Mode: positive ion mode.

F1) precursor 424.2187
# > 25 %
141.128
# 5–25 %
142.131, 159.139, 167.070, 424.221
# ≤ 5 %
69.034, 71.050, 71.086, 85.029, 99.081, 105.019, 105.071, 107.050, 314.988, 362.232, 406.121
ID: Fragment formulas: 167.070 C9H11O3+, 159.139 C9H19O2+, 141.128 C9H17O+. Likely formula C18H30O10 ([M+NH4]+, ion C18H34NO10+). Retention time: 751 s.

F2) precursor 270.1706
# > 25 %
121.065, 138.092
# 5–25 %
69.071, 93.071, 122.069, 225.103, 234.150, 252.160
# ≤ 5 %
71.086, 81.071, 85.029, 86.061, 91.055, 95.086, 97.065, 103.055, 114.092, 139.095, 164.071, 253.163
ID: Main product ions: 252.160 C14H22NO3+, 138.092 C8H12NO+, 121.065 C8H9O+, 93.071 C7H9+. Likely formula C14H23NO4 ([M+H]+, ion C14H24NO4+). Retention time: 752 s.

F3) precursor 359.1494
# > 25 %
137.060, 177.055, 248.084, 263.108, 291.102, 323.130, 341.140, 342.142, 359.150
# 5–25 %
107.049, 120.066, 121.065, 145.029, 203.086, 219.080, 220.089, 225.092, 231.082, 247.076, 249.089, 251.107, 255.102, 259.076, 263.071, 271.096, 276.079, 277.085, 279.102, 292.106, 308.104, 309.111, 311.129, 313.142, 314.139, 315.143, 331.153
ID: Main product ions: 341.140 C20H21O5+, 291.102 C19H15O3+. Composition C20H23O6+; not identified further. Retention time: 752 s.

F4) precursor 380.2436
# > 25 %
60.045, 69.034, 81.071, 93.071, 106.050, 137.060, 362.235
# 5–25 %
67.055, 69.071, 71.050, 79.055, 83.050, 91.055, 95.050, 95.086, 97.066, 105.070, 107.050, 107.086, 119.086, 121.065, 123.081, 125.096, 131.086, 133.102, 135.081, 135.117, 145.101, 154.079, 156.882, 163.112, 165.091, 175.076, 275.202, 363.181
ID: Unassigned. Retention time: 752 s.

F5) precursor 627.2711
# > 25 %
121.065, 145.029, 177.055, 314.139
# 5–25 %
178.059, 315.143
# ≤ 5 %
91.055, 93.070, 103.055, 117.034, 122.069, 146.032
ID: Fragments: 314.139 C18H20NO4+, 177.055 C10H9O3+, 121.065 C8H9O+. Composition C36H39N2O8+; not identified further. Class: Phenols. Retention time: 753 s.

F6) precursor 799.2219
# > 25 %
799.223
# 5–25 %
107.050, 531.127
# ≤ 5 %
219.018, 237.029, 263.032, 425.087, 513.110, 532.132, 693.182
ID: Unknown. Retention time: 754 s.

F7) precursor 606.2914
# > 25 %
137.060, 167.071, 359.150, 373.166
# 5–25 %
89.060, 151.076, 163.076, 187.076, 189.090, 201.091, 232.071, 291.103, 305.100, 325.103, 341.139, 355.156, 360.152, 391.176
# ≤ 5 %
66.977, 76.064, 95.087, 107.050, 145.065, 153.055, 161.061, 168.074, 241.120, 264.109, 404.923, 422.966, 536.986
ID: Likely formula C31H40O11 ([M+NH4]+, ion C31H44NO11+). Retention time: 755 s.

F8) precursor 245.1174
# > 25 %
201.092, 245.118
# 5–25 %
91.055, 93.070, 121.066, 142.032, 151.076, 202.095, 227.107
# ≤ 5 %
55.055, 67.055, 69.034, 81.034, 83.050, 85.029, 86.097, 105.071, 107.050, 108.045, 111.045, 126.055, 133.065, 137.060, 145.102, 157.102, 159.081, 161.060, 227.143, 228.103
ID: Main product ions: 201.092 C13H13O2+, 121.066 C8H9O+, 91.055 C7H7+. Composition C15H17O3+; not identified further. Retention time: 755 s.

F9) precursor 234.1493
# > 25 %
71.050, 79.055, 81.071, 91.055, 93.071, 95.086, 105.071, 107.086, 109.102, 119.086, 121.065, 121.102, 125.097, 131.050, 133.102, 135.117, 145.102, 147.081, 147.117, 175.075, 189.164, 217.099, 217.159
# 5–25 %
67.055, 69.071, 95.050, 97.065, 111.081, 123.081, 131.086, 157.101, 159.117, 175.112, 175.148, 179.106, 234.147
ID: Main product ions: 147.117 C11H15+, 131.050 C9H7O+, 119.086 C9H11+, 107.086 C8H11+. Composition C14H20NO2+; not identified further. Retention time: 755 s.

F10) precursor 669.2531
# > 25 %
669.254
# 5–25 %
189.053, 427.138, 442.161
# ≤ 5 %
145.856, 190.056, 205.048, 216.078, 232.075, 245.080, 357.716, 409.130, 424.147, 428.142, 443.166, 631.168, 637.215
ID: Fragment formulas: 427.138 C21H24NaO8+, 205.048 C9H10NaO4+, 189.053 C9H10NaO3+. Likely formula C33H42O13 ([M+Na]+, ion C33H42NaO13+). Class: Furanoid lignans. Retention time: 757 s.
Possible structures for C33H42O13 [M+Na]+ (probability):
- COc1cc(CC2COC(c3cc(OC)c(OC(CO)C(O)c4cc(OC)c(O)c(OC)c4)c(OC)c3)C2CO)cc(OC)c1O (in silico), p=13%
- something else, p=87%

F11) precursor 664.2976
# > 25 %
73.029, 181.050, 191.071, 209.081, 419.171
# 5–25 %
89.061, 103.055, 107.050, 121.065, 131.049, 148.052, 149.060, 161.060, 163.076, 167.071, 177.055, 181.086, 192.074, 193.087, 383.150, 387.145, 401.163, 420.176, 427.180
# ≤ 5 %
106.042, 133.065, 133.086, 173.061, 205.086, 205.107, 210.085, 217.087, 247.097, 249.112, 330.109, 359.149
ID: Fragment formulas: 419.171 C22H27O8+, 191.071 C11H11O3+, 73.029 C3H5O2+. Likely formula C33H42O13 ([M+NH4]+, ion C33H46NO13+). Retention time: 757 s.

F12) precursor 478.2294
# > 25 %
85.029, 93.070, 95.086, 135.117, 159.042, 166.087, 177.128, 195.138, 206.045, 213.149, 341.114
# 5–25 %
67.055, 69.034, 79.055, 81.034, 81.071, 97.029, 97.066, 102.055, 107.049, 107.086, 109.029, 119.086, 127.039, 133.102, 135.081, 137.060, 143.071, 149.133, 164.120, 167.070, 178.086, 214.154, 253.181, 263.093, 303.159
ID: Main product ions: 213.149 C12H21O3+, 195.138 C12H19O2+, 135.117 C10H15+, 93.070 C7H9+. Composition C21H36NO11+; not identified further. Retention time: 758 s.

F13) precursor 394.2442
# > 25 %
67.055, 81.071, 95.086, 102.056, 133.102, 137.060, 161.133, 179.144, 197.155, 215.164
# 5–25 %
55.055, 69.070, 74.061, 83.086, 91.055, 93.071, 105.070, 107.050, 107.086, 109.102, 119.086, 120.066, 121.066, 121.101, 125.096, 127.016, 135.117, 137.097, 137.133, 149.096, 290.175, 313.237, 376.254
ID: Fragment formulas: 179.144 C12H19O+, 95.086 C7H11+. Composition C18H36NO8+; not identified further. Retention time: 758 s.

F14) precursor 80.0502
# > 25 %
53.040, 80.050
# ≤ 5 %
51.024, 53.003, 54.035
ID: Not annotated. Retention time: 758 s.

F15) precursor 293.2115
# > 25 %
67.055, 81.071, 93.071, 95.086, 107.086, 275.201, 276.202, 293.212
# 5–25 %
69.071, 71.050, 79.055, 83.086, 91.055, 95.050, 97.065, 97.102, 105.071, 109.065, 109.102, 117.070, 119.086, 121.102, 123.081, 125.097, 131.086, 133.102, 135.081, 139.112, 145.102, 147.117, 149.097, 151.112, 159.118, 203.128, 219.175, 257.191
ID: Peaks explained: 275.201 C18H27O2+, 107.086 C8H11+, 95.086 C7H11+, 81.071 C6H9+. Composition C18H29O3+; not identified further. Class: Fatty Acyls. Retention time: 759 s.

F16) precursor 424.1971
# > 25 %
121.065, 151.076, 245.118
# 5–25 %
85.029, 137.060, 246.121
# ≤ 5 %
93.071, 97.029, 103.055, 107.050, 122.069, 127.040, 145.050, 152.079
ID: Fragment formulas: 245.118 C15H17O3+, 151.076 C9H11O2+, 137.060 C8H9O2+, 121.065 C8H9O+, 85.029 C4H5O2+. Likely formula C21H26O8 ([M+NH4]+, ion C21H30NO8+). Class: Stilbenes. Retention time: 760 s.

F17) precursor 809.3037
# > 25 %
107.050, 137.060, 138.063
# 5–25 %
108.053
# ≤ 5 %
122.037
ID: No confident match or formula. Retention time: 760 s.

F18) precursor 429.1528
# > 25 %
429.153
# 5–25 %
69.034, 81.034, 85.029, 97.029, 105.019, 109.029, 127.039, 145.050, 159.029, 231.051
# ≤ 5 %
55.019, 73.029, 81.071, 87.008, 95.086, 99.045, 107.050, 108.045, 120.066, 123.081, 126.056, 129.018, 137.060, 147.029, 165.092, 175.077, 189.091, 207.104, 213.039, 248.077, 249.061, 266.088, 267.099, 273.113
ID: Likely formula C21H26O8 ([M+Na]+, ion C21H26NaO8+). Class: Stilbenes. Another ion of the same compound would help confirm this. Retention time: 761 s.

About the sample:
Organism or sample type: Cyrtopodium glutiniferum
Instrument: Q Exactive Plus
Preparation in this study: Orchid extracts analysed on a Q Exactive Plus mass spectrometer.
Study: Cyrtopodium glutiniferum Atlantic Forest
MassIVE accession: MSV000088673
